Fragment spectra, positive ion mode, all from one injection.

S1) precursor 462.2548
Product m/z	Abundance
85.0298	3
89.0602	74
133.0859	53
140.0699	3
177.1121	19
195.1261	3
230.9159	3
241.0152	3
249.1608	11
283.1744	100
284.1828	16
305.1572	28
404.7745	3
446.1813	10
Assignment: Likely formula C18H36O12 ([M+NH4]+, ion C18H40NO12+). Retention time: 79 s.
Candidates for C18H36O12 [M+NH4]+, with the chance of each: OCCOCCOCCOCCOCCOCCOC1OC(CO)C(O)C(O)C1O (in silico): 0.20; not listed: 0.80
Fragment ions: m/z 89.0602 C4H9O2+; m/z 283.1744 C12H27O7+

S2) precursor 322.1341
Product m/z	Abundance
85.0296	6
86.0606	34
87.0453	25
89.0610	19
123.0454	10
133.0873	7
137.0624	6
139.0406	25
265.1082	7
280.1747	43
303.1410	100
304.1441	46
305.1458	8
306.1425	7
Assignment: No annotation. Retention time: 99 s.

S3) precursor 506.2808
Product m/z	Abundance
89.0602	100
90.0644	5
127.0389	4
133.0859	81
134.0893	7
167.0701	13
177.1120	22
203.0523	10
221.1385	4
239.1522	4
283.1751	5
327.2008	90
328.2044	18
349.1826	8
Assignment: Likely formula C20H40O13 ([M+NH4]+, ion C20H44NO13+). Retention time: 103 s.
Candidates for C20H40O13 [M+NH4]+, with the chance of each: OCCOCCOCCOCCOCCOCCOCCOC1OC(CO)C(O)C(O)C1O (in silico): 0.20; not listed: 0.80
Fragment ions: m/z 89.0602 C4H9O2+; m/z 127.0389 C6H7O3+; m/z 167.0701 C9H11O3+; m/z 283.1751 C12H27O7+; m/z 327.2008 C14H31O8+

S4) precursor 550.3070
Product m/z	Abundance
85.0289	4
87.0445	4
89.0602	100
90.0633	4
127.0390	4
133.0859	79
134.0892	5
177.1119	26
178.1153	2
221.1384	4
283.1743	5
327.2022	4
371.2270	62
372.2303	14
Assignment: Likely formula C22H44O14 ([M+NH4]+, ion C22H48NO14+). Class: Organooxygen compounds. Retention time: 116 s.
Candidates for C22H44O14 [M+NH4]+, with the chance of each: OCCOCCOCCOCCOCCOCCOCCOCCOC1OC(CO)C(O)C(O)C1O (in silico): 0.20; not listed: 0.80
Fragment ions: m/z 85.0289 C4H5O2+; m/z 87.0445 C4H7O2+; m/z 89.0602 C4H9O2+; m/z 283.1743 C12H27O7+; m/z 371.2270 C16H35O9+

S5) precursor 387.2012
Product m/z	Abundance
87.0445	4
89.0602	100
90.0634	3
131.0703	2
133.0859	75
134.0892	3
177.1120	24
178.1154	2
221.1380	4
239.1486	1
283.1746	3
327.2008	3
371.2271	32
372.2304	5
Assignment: Likely formula C19H30O8 ([M+H]+, ion C19H31O8+). Retention time: 119 s.
Candidates for C19H30O8 [M+H]+, with the chance of each: CC(=O)CCC1=C(C)C(=O)C(OC2OC(CO)C(O)C(O)C2O)CC1(C)C: 0.06; Citroside A, CC(=O)C=C=C1C(C)(C)CC(O)CC1(C)OC1OC(CO)C(O)C(O)C1O: 0.05; CC(=O)C=C(O)C1=C(C)CC(OC2OC(CO)C(O)C(O)C2O)CC1(C)C: 0.04; not listed: 0.85
Fragment ions: m/z 87.0445 C4H7O2+; m/z 89.0602 C4H9O2+

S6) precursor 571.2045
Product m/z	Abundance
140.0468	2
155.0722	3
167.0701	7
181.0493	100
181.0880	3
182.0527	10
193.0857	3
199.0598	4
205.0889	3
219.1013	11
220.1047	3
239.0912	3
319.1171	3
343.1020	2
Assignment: The ion is C26H35O14+. Retention time: 138 s.
Fragment ions: m/z 167.0701 C9H11O3+; m/z 181.0493 C9H9O4+; m/z 199.0598 C9H11O5+; m/z 219.1013 C13H15O3+

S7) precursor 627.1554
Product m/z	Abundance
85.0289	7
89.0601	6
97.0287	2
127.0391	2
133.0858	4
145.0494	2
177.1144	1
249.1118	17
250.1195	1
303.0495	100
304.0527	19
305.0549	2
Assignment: The ion is C27H31O17+. Class: Flavonoids. Retention time: 140 s.
Fragment ions: m/z 85.0289 C4H5O2+; m/z 89.0601 C4H9O2+; m/z 249.1118 C14H17O4+; m/z 303.0495 C15H11O7+

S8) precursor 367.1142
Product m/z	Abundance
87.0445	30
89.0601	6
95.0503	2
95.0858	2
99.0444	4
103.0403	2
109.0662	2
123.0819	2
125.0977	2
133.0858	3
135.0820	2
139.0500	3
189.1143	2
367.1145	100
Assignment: Likely formula C19H20O6 ([M+Na]+, ion C19H20NaO6+). Another ion of the same compound would help confirm this. Retention time: 144 s.
Fragment ions: m/z 87.0445 C4H7O2+; m/z 89.0601 C4H9O2+; m/z 95.0858 C7H11+; m/z 99.0444 C5H7O2+; m/z 367.1145 C19H20NaO6+ precursor

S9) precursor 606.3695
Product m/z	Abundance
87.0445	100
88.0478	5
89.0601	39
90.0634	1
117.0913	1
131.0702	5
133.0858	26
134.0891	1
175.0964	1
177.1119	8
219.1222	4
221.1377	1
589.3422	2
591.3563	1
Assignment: Likely formula C26H52O14 ([M+NH4]+, ion C26H56NO14+). Class: Carboxylic acids and derivatives. Retention time: 169 s.
Candidates for C26H52O14 [M+NH4]+, with the chance of each: CC(=O)OCCOCCOCCOCCOCCOCCOCCOCCOCCOCCOCCOCCO (in silico): 0.23; not listed: 0.77
Fragment ions: m/z 87.0445 C4H7O2+; m/z 89.0601 C4H9O2+; m/z 131.0702 C6H11O3+

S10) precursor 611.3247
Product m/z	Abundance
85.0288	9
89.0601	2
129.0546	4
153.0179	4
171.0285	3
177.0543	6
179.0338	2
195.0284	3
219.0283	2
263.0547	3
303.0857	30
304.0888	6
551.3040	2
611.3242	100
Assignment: Likely formula C26H52O14 ([M+Na]+, ion C26H52NaO14+). Another ion of the same compound would help confirm this. Retention time: 169 s.
Fragment ions: m/z 85.0288 C4H5O2+; m/z 89.0601 C4H9O2+; m/z 129.0546 C6H9O3+; m/z 153.0179 C7H5O4+; m/z 171.0285 C7H7O5+; m/z 177.0543 C10H9O3+; m/z 179.0338 C9H7O4+; m/z 195.0284 C9H7O5+; m/z 219.0283 C11H7O5+; m/z 263.0547 C13H11O6+; m/z 551.3040 C24H48NaO12+ (C2H4O2 lost); m/z 611.3242 C26H52NaO14+ precursor

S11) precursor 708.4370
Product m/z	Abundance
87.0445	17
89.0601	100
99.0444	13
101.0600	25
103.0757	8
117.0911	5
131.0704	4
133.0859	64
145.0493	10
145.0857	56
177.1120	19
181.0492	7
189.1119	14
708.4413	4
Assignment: Likely formula C31H62O16 ([M+NH4]+, ion C31H66NO16+). Retention time: 170 s.
Candidates for C31H62O16 [M+NH4]+, with the chance of each: OCCOCCOCCOCCOCCOCCOCCOCCOCCOCCOCCOCCOCCOCCOCC1CO1: 0.11; CCOC(=O)CCOCCOCCOCCOCCOCCOCCOCCOCCOCCOCCOCCOCCOCCO (in silico): 0.07; not listed: 0.82
Fragment ions: m/z 87.0445 C4H7O2+; m/z 89.0601 C4H9O2+; m/z 99.0444 C5H7O2+; m/z 101.0600 C5H9O2+; m/z 103.0757 C5H11O2+; m/z 117.0911 C6H13O2+; m/z 131.0704 C6H11O3+; m/z 145.0493 C6H9O4+; m/z 145.0857 C7H13O3+; m/z 181.0492 C9H9O4+; m/z 189.1119 C9H17O4+; m/z 708.4413 C31H66NO16+ precursor

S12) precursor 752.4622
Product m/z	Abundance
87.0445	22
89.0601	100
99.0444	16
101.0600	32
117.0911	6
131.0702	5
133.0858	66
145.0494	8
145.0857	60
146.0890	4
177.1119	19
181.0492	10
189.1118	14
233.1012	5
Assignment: Likely formula C33H66O17 ([M+NH4]+, ion C33H70NO17+). Retention time: 172 s.
Candidates for C33H66O17 [M+NH4]+, with the chance of each: OCCOCCOCCOCCOCCOCCOCCOCCOCCOCCOCCOCCOCCOCCOCCOCC1CO1: 0.09; CCOC(=O)CCOCCOCCOCCOCCOCCOCCOCCOCCOCCOCCOCCOCCOCCOCCO (in silico): 0.05; not listed: 0.86
Fragment ions: m/z 87.0445 C4H7O2+; m/z 89.0601 C4H9O2+; m/z 99.0444 C5H7O2+; m/z 101.0600 C5H9O2+; m/z 117.0911 C6H13O2+; m/z 131.0702 C6H11O3+; m/z 145.0494 C6H9O4+; m/z 145.0857 C7H13O3+; m/z 181.0492 C9H9O4+; m/z 189.1118 C9H17O4+; m/z 233.1012 C10H17O6+

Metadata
Listed for the study as a whole: Homo sapiens, environmental samples
Mass spectrometer: Orbitrap (Q-Exactive)
Preparation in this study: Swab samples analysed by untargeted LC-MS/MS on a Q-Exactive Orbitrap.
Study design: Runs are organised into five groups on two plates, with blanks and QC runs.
Sample metadata: material: swab
